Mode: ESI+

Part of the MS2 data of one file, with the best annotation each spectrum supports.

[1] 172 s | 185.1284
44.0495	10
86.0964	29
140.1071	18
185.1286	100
Ion formula C9H17N2O2+; adduct and structure open. Class: Carboxylic acids and derivatives.
Peak formulas, by exact mass: m/z 44.0495 C2H6N+; m/z 86.0964 C5H12N+ (loss of C4H5NO2); m/z 140.1071 C8H14NO+ (loss of CH3NO); m/z 185.1286 precursor
Possible structures for C9H16N2O2 [M+H]+ (probability): 0.11 3-methyl-6-(2-methylpropyl)piperazine-2,5-dione, CC(C)CC1NC(=O)C(C)NC1=O; 0.03 3-[(2S)-Butan-2-yl]-6-methylpiperazine-2,5-dione, CCC(C)C1NC(=O)C(C)NC1=O; 0.86 something else

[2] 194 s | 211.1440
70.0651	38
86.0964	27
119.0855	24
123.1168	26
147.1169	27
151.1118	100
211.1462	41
Ion formula C11H19N2O2+; adduct and structure open.
Peak formulas, by exact mass: m/z 70.0651 C4H8N+; m/z 86.0964 C5H12N+; m/z 119.0855 C9H11+ (loss of C2H8N2O2); m/z 123.1168 C9H15+ (loss of C2H4N2O2); m/z 151.1118 C10H15O+ (loss of CH4N2O); m/z 211.1462 precursor

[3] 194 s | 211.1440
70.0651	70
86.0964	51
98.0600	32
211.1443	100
Ion C11H19N2O2+, likely [M+H]+ of C11H18N2O2; structure open. Class: Carboxylic acids and derivatives.
Peak formulas, by exact mass: m/z 70.0651 C4H8N+; m/z 86.0964 C5H12N+; m/z 98.0600 C5H8NO+; m/z 211.1443 precursor
Possible structures for C11H18N2O2 [M+H]+ (probability): 0.38 Cyclo(proline-leucine), CC(C)CC1NC(=O)C2CCCN2C1=O; 0.04 CCCCC1NC(=O)C2CCCN2C1=O; 0.58 something else

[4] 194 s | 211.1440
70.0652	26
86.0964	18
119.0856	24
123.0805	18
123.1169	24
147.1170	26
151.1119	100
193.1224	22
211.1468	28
Ion formula C11H19N2O2+; adduct and structure open.
Peak formulas, by exact mass: m/z 70.0652 C4H8N+; m/z 86.0964 C5H12N+; m/z 119.0856 C9H11+ (loss of C2H8N2O2); m/z 123.0805 C8H11O+ (loss of C3H8N2O); m/z 123.1169 C9H15+ (loss of C2H4N2O2); m/z 151.1119 C10H15O+ (loss of CH4N2O)

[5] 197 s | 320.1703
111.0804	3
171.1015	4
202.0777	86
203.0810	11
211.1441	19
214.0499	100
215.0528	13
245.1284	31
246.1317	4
No confident match or formula.

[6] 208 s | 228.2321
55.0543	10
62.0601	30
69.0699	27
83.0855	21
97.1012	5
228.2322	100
Ion C14H30NO+, likely [M+H]+ of C14H29NO; structure open.
Peak formulas, by exact mass: m/z 55.0543 C4H7+; m/z 62.0601 C2H8NO+; m/z 69.0699 C5H9+; m/z 83.0855 C6H11+; m/z 97.1012 C7H13+; m/z 228.2322 precursor
Possible structures for C14H29NO [M+H]+ (probability): 0.42 2-(cyclododecylamino)ethanol, OCCNC1CCCCCCCCCCC1; 0.58 something else

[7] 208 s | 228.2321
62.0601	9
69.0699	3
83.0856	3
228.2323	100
Ion C14H30NO+, likely [M+H]+ of C14H29NO; structure open.
Peak formulas, by exact mass: m/z 62.0601 C2H8NO+; m/z 69.0699 C5H9+; m/z 83.0856 C6H11+; m/z 228.2323 precursor
Possible structures for C14H29NO [M+H]+ (probability): 0.42 2-(cyclododecylamino)ethanol, OCCNC1CCCCCCCCCCC1; 0.07 2-(dodec-1-enylamino)ethanol, CCCCCCCCCCC=CNCCO; 0.51 something else

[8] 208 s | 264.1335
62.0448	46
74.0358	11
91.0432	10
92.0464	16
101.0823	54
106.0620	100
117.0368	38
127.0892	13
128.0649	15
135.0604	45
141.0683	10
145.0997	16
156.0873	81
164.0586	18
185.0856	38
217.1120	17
No annotation.

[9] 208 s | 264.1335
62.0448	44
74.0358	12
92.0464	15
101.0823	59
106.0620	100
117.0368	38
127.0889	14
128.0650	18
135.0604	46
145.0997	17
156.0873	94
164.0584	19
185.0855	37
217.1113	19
Unassigned.

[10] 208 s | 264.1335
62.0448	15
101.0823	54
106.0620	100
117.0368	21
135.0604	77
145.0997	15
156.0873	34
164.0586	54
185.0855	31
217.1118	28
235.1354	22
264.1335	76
Unassigned.

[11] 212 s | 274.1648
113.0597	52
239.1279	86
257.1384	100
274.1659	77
Ion formula C13H24NO5+; adduct and structure open.
Peak formulas, by exact mass: m/z 113.0597 C6H9O2+; m/z 239.1279 C13H19O4+ (loss of H2O + NH3); m/z 257.1384 C13H21O5+ (loss of NH3); m/z 274.1659 precursor

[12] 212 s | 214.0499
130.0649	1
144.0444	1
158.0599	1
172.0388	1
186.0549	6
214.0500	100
Ion formula C12H8NO3+; adduct and structure open.
Peak formulas, by exact mass: m/z 130.0649 C9H8N+ (loss of C3O3); m/z 144.0444 C9H6NO+ (loss of C3H2O2); m/z 158.0599 C10H8NO+ (loss of C2O2); m/z 172.0388 C10H6NO2+ (loss of C2H2O); m/z 186.0549 C11H8NO2+ (loss of CO); m/z 214.0500 precursor

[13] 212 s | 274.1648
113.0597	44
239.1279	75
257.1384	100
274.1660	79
Ion formula C13H24NO5+; adduct and structure open.
Peak formulas, by exact mass: m/z 113.0597 C6H9O2+; m/z 239.1279 C13H19O4+ (loss of H2O + NH3); m/z 257.1384 C13H21O5+ (loss of NH3); m/z 274.1660 precursor

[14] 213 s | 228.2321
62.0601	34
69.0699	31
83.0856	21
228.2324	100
Ion formula C14H30NO+; adduct and structure open.
Peak formulas, by exact mass: m/z 62.0601 C2H8NO+; m/z 69.0699 C5H9+; m/z 83.0856 C6H11+; m/z 228.2324 precursor

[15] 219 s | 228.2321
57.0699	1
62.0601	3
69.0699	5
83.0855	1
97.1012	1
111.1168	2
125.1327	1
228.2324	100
Ion formula C14H30NO+; adduct and structure open.
Peak formulas, by exact mass: m/z 57.0699 C4H9+; m/z 62.0601 C2H8NO+; m/z 69.0699 C5H9+; m/z 83.0855 C6H11+; m/z 97.1012 C7H13+; m/z 111.1168 C8H15+; m/z 125.1327 C9H17+; m/z 228.2324 precursor

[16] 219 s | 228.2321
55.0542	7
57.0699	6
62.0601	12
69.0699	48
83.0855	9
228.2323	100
Ion formula C14H30NO+; adduct and structure open.
Peak formulas, by exact mass: m/z 55.0542 C4H7+; m/z 57.0699 C4H9+; m/z 62.0601 C2H8NO+; m/z 69.0699 C5H9+; m/z 83.0855 C6H11+; m/z 228.2323 precursor

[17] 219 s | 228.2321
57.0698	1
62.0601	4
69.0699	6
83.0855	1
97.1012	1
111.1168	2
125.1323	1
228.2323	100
Ion formula C14H30NO+; adduct and structure open.
Peak formulas, by exact mass: m/z 57.0698 C4H9+; m/z 62.0601 C2H8NO+; m/z 69.0699 C5H9+; m/z 83.0855 C6H11+; m/z 97.1012 C7H13+; m/z 111.1168 C8H15+; m/z 125.1323 C9H17+; m/z 228.2323 precursor

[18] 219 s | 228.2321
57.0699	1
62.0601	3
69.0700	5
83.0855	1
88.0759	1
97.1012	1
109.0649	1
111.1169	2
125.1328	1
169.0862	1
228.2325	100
Ion formula C14H30NO+; adduct and structure open.
Peak formulas, by exact mass: m/z 57.0699 C4H9+; m/z 62.0601 C2H8NO+; m/z 69.0700 C5H9+; m/z 83.0855 C6H11+; m/z 88.0759 C4H10NO+; m/z 97.1012 C7H13+; m/z 111.1169 C8H15+; m/z 125.1328 C9H17+; m/z 228.2325 precursor
